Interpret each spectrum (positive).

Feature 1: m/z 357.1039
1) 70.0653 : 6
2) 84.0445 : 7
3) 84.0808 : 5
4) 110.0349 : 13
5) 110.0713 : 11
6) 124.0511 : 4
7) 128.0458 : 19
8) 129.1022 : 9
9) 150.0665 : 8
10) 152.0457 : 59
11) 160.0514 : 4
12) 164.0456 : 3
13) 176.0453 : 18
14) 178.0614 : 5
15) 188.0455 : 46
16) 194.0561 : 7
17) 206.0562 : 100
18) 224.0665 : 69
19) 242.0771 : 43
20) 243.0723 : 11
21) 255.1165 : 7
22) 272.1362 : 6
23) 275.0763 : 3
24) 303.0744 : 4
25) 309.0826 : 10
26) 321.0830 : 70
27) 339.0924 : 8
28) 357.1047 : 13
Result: Fragment formulas: 321.0830 C13H13N4O6+, 242.0771 C9H12N3O5+, 224.0665 C9H10N3O4+, 206.0562 C9H8N3O3+, 188.0455 C9H6N3O2+, 152.0457 C6H6N3O2+. Tentative composition C13H17N4O8+. Confidence 0.83. RT 3.0 min. Collision energy 32.
Candidates for C13H18N4O9 [M+H-H2O]+, with the chance of each: Nc1c(C(=O)NC(CC(=O)O)C(=O)O)ncn1C1OC(CO)C(O)C1O (38%); something else (62%)

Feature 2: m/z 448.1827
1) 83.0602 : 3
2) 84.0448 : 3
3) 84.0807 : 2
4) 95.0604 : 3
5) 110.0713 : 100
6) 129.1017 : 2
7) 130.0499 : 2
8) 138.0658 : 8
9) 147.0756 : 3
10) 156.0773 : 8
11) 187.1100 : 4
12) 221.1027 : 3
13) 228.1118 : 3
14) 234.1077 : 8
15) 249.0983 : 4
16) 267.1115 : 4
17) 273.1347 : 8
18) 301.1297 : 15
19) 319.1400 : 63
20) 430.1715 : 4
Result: Fragments: 319.1400 C15H19N4O4+, 301.1297 C15H17N4O3+, 110.0713 C5H8N3+. Ion C20H26N5O7+, likely [M+H]+ of C20H25N5O7; structure open. Confidence 0.98. RT 3.0 min. Collision energy 32.
Candidates for C20H25N5O7 [M+H]+, with the chance of each: NC(CCC(=O)NC(Cc1cnc[nH]1)C(=O)NC(Cc1ccc(O)cc1)C(=O)O)C(=O)O (in silico) (11%); NC(CCC(=O)O)C(=O)NC(Cc1cnc[nH]1)C(=O)NC(Cc1ccc(O)cc1)C(=O)O (5%); NC(Cc1cnc[nH]1)C(=O)NC(CCC(=O)O)C(=O)NC(Cc1ccc(O)cc1)C(=O)O (5%); NC(CCC(=O)O)C(=O)NC(Cc1ccc(O)cc1)C(=O)NC(Cc1cnc[nH]1)C(=O)O (4%); something else (75%)

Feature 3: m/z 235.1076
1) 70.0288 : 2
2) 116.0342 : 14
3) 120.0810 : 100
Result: Fragment formulas: 120.0810 C8H10N+, 116.0342 C4H6NO3+. The ion is C12H15N2O3+. Confidence 0.99. RT 3.0 min. Collision energy 32.

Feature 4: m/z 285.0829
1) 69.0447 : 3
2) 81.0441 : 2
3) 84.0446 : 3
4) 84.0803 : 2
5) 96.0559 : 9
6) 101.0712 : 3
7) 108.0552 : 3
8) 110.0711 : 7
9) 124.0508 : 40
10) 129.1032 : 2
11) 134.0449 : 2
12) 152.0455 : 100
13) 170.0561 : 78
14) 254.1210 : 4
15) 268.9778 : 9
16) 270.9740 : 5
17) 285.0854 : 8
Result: Fragments: 170.0561 C6H8N3O3+, 152.0455 C6H6N3O2+, 124.0508 C5H6N3O+, 96.0559 C4H6N3+. Tentative composition C10H13N4O6+. Likely class: Carboxylic acids and derivatives. Confidence 0.83. RT 3.0 min. Collision energy 32.

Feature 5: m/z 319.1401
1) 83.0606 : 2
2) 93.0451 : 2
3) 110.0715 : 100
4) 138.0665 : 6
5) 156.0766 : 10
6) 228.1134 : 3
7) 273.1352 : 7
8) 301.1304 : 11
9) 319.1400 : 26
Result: Fragments: 301.1304 C15H17N4O3+, 273.1352 C14H17N4O2+, 156.0766 C6H10N3O2+, 138.0665 C6H8N3O+, 110.0715 C5H8N3+. The ion is C15H19N4O4+. Likely class: Carboxylic acids and derivatives. Confidence 1.00. Co-elutes with scan 2, which gives this ion as a fragment: possibly formed in the source. RT 3.0 min. Collision energy 32.

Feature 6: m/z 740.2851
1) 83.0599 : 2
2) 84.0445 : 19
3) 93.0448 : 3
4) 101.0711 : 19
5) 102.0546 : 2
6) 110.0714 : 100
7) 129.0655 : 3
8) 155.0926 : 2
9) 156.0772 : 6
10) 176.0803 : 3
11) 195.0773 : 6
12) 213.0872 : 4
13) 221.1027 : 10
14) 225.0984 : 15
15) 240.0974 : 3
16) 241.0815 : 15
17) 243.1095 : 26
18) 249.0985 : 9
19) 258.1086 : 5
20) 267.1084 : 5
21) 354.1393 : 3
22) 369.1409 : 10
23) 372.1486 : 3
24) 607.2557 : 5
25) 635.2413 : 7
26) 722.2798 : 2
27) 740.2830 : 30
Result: Peaks explained: 110.0714 C5H8N3+, 101.0711 C4H9N2O+, 84.0445 C4H6NO+. Ion C29H42N9O14+, likely [M+H]+ of C29H41N9O14; structure open. Likely class: Polypeptides. Confidence 0.93. RT 3.0 min. Collision energy 32.
Candidates for C29H41N9O14 [M+H]+, with the chance of each: NC(=O)CCC(NC(=O)C(CCC(=O)O)NC(=O)C1CCC(=O)N1)C(=O)NC(CCC(=O)O)C(=O)NC(Cc1cnc[nH]1)C(=O)NC(CO)C(=O)O (in silico) (15%); something else (85%)

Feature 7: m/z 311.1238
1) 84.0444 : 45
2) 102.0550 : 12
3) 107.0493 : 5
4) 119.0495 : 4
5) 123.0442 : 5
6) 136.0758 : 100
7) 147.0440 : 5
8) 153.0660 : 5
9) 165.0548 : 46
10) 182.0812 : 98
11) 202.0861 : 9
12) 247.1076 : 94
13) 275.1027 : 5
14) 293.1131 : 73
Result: Level 2: alpha-Glutamyl-Tyrosine | C14H18N2O6 | [M+H]+ | NC(CCC(=O)O)C(O)=NC(Cc1ccc(O)cc1)C(=O)O Regioisomers cannot be ruled out by MS2. (Organic acids and derivatives > Carboxylic acids and derivatives). RT 3.0 min. Collision energy 32.

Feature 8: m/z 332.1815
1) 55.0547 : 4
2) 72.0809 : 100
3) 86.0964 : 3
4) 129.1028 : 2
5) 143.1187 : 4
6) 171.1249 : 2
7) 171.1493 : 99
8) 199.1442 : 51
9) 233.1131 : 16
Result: Ion C14H26N3O6+, likely [M+H]+ of C14H25N3O6; structure open. Likely class: Polypeptides. Confidence 1.00. RT 3.0 min. Collision energy 32.
Candidates for C14H25N3O6 [M+H]+, with the chance of each: Val-Val-Asp, CC(C)C(N)C(=O)NC(C(=O)NC(CC(=O)O)C(=O)O)C(C)C (48%); something else (52%)

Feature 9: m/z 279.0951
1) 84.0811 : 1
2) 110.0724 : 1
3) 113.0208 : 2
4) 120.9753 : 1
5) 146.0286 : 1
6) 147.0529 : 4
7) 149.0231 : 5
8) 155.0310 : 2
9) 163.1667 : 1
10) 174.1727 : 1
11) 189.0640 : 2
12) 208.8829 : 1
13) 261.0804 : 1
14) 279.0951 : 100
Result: Main product ions: 149.0231 C8H5O3+, 147.0529 C6H8N2NaO+. Ion C11H16N2NaO5+, likely [M+Na]+ of C11H16N2O5; structure open. Confidence 0.96. RT 3.0 min. Collision energy 32.
Candidates for C11H16N2O5 [M+Na]+, with the chance of each: 1-(beta-Ribofuranosyl)-1,4-dihydronicotinamide, NC(=O)C1=CN(C2OC(CO)C(O)C2O)C=CC1 (34%); O=C(NC1OC(CO)C(O)C1O)C1C=NC=CC1 (16%); NC(=O)C1(C2OC(CO)C(O)C2O)C=CC=CN1 (12%); something else (38%)

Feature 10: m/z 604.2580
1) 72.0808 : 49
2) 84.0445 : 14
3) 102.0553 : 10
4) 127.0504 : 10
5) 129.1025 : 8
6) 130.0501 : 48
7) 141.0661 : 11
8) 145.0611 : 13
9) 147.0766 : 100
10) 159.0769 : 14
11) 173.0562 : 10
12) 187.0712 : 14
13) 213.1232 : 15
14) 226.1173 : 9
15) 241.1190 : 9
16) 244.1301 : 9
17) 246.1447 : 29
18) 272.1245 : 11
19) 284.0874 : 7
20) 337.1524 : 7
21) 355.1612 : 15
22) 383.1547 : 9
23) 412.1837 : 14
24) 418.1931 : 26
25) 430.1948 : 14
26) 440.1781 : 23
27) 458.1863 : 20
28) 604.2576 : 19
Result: Ion C23H38N7O12+, likely [M+H]+ of C23H37N7O12; structure open. Likely class: Polypeptides. Confidence 0.97. RT 3.0 min. Collision energy 32.

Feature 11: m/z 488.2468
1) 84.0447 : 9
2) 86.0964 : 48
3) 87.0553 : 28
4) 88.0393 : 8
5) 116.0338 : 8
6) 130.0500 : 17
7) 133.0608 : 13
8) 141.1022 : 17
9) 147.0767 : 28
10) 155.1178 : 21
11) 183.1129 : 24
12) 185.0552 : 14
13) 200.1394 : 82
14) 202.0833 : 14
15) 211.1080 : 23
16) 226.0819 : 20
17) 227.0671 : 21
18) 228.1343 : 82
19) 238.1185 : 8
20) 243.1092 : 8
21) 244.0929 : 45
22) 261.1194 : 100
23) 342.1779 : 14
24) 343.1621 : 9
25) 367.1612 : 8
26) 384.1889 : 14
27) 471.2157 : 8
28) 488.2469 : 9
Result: Fragment formulas: 261.1194 C9H17N4O5+, 228.1343 C10H18N3O3+, 200.1394 C9H18N3O2+, 86.0964 C5H12N+. Ion C19H34N7O8+, likely [M+H]+ of C19H33N7O8; structure open. Likely class: Polypeptides. Confidence 1.00. RT 3.0 min. Collision energy 32.
Candidates for C19H33N7O8 [M+H]+, with the chance of each: CC(C)CC(NC(=O)C(N)CC(N)=O)C(=O)NC(CC(N)=O)C(=O)NC(CCC(N)=O)C(=O)O (in silico) (8%); CCC(C)C(NC(=O)C(N)CC(N)=O)C(=O)NC(CC(N)=O)C(=O)NC(CCC(N)=O)C(=O)O (in silico) (3%); something else (89%)

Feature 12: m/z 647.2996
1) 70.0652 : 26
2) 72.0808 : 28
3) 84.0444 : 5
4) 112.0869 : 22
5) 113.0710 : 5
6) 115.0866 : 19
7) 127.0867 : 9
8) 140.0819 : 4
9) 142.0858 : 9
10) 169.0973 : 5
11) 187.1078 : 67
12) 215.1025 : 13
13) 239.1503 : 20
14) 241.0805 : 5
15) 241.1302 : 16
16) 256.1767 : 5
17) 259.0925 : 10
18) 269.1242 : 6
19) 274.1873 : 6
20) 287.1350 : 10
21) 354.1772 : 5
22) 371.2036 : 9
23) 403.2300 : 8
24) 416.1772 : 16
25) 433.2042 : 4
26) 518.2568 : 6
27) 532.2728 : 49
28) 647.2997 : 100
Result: Fragment formulas: 532.2728 C21H38N7O9+, 187.1078 C8H15N2O3+. Ion C25H43N8O12+, likely [M+H]+ of C25H42N8O12; structure open. Likely class: Polypeptides. Confidence 0.99. RT 3.0 min. Collision energy 32.
Candidates for C25H42N8O12 [M+H]+, with the chance of each: CC(C)C(NC(=O)C(N)CC(=O)O)C(=O)NC(CCCNC(=N)N)C(=O)NC(CCC(=O)O)C(=O)NC(CCC(=O)O)C(=O)O (in silico) (20%); something else (80%)

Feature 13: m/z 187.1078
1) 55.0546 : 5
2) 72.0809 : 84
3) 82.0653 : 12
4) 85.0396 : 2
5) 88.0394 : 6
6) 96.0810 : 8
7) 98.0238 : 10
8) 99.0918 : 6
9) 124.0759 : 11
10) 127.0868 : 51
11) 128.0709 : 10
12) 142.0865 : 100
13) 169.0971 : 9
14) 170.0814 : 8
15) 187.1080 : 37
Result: The ion is C8H15N2O3+. Likely class: Carboxylic acids and derivatives. Confidence 0.99. RT 3.1 min. Collision energy 32.

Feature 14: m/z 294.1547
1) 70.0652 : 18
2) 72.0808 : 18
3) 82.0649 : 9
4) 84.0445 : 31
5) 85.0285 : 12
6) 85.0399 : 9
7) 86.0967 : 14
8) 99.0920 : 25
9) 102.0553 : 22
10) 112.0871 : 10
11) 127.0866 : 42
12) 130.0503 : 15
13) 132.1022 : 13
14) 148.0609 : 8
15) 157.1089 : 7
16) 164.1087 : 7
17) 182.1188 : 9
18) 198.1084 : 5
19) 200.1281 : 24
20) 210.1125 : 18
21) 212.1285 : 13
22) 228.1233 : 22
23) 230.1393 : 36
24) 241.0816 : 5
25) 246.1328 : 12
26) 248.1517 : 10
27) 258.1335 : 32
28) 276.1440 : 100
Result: Fragments: 276.1440 C12H22NO6+, 258.1335 C12H20NO5+, 230.1393 C11H20NO4+, 84.0445 C4H6NO+. Ion C12H24NO7+, likely [M+H]+ of C12H23NO7; structure open. Likely class: Carboxylic acids and derivatives. Confidence 0.96. RT 3.1 min. Collision energy 32.
Candidates for C12H23NO7 [M+H]+, with the chance of each: CC(C)CC(NC(C=O)C(O)C(O)C(O)CO)C(=O)O (13%); CCC(C)C(NC(C=O)C(O)C(O)C(O)CO)C(=O)O (in silico) (9%); something else (78%)

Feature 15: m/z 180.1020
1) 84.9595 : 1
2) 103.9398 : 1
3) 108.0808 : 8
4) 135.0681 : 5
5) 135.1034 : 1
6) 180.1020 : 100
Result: The ion is C10H14NO2+. Confidence 1.00. RT 3.1 min. Collision energy 32.

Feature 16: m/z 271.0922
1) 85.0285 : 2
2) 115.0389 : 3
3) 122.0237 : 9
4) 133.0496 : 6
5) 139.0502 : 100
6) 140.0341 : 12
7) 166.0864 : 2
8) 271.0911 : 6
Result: Peaks explained: 139.0502 C6H7N2O2+, 122.0237 C6H4NO2+. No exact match. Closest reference: 5-Methyluridine, Cc1cn(C2OC(CO)C(O)C2O)c(=O)[nH]c1=O ([M+H]+ 259.0925), shifted by +12.0000 (+C). (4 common, 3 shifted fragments) So [M+H]+ of C11H14N2O6. The link is tentative. RT 3.1 min. Collision energy 32.

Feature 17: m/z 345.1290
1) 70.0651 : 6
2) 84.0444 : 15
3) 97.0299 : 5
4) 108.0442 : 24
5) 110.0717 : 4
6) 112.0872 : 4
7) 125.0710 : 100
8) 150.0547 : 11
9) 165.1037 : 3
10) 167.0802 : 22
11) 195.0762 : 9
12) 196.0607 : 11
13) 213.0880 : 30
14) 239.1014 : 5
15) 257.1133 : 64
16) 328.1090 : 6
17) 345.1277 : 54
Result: Fragments: 257.1133 C11H17N2O5+, 125.0710 C6H9N2O+. The ion is C14H21N2O8+. Confidence 0.94. RT 3.1 min. Collision energy 32.

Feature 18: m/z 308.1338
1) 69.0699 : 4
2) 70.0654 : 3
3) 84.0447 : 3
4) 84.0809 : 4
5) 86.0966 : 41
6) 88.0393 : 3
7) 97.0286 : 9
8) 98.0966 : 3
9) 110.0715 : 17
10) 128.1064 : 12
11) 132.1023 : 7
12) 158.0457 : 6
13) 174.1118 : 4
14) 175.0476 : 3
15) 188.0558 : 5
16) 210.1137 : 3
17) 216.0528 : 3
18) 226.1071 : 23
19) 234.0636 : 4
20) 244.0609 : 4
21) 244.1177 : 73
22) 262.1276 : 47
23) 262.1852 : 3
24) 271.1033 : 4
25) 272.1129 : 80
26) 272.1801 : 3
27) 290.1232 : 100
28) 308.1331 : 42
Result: Fragments: 290.1232 C12H20NO7+, 272.1129 C12H18NO6+, 244.1177 C11H18NO5+, 226.1071 C11H16NO4+, 128.1064 C7H14NO+, 86.0966 C5H12N+. Level 3: related to the [M+H]+ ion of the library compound, CC(C)CC(NC(C=O)C(O)C(O)C(O)CO)C(=O)O, with +O -H2 (+13.9793 Da). (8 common, 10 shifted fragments) So [M+H]+ of C12H21NO8. The link is tentative. RT 3.1 min. Collision energy 32.

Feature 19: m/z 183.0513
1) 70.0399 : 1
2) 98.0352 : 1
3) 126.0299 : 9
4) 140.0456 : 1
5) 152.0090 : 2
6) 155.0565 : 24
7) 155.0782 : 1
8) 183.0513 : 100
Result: Fragment formulas: 155.0565 C5H7N4O2+, 126.0299 C4H4N3O2+, 98.0352 C3H4N3O+. Ion C6H7N4O3+, likely [M+H]+ of C6H6N4O3; structure open. Likely class: Imidazopyrimidines. Confidence 0.99. RT 3.1 min. Collision energy 32.
Candidates for C6H6N4O3 [M+H]+, with the chance of each: 1-methyluric acid, Cn1c(=O)[nH]c2[nH]c(=O)[nH]c2c1=O (37%); 3-methyl-4,9-dihydropurine-2,6,8-trione, CN1C(=O)NC(=O)C2=NC(=O)NC21 (28%); CN1C(=O)NC(=N)C(=NC=O)C1=O (17%); 2-methoxy-7,9-dihydro-1H-purine-6,8-dione, COc1nc2[nH]c(=O)[nH]c2c(=O)[nH]1 (8%); something else (10%)

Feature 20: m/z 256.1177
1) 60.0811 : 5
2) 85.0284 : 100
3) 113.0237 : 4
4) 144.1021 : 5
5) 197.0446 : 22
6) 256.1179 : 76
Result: Assigned ions: 197.0446 C9H9O5+, 85.0284 C4H5O2+, 60.0811 C3H10N+. The ion is C12H18NO5+. Confidence 0.99. RT 3.1 min. Collision energy 32.

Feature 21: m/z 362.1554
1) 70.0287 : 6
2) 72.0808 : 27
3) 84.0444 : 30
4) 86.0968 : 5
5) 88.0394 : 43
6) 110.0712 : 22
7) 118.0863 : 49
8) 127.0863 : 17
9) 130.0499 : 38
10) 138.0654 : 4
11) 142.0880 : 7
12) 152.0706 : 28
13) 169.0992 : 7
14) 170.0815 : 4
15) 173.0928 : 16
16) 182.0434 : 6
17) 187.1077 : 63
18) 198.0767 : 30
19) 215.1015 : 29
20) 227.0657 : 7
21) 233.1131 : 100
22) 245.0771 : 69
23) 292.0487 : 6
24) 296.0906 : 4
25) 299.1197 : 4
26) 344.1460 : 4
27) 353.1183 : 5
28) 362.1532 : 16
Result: Fragment formulas: 245.0771 C9H13N2O6+, 233.1131 C9H17N2O5+. Ion C14H24N3O8+, likely [M+H]+ of C14H23N3O8; structure open. Likely class: Carboxylic acids and derivatives. Confidence 1.00. RT 3.1 min. Collision energy 32.
Candidates for C14H23N3O8 [M+H]+, with the chance of each: CC(C)C(NC(=O)C(CC(=O)O)NC(=O)CCC(N)C(=O)O)C(=O)O (in silico) (11%); something else (89%)

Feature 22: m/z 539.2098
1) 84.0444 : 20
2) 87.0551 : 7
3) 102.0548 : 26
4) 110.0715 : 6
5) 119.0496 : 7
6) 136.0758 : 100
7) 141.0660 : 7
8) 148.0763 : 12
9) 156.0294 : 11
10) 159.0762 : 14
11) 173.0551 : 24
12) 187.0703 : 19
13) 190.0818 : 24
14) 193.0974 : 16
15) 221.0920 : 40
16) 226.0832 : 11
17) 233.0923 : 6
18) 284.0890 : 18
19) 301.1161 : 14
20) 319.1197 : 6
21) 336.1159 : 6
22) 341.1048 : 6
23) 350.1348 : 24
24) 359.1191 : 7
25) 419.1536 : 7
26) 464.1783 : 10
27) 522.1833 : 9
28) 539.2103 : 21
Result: Peaks explained: 221.0920 C11H13N2O3+, 136.0758 C8H10NO+. Ion C22H31N6O10+, likely [M+H]+ of C22H30N6O10; structure open. Likely class: Polypeptides. Confidence 0.98. RT 3.2 min. Collision energy 32.
Candidates for C22H30N6O10 [M+H]+, with the chance of each: NC(=O)CC(NC(=O)C(CCC(=O)O)NC(=O)CNC(=O)C(N)Cc1ccc(O)cc1)C(=O)NCC(=O)O (in silico) (19%); something else (81%)

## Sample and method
Organism or sample type: Homo sapiens
MS platform: Thermo Q Exactive HF-X Orbitrap
Birth outcome: Not-live birth
Clinical group: normal semen quality
Material: seminal plasma
Sample: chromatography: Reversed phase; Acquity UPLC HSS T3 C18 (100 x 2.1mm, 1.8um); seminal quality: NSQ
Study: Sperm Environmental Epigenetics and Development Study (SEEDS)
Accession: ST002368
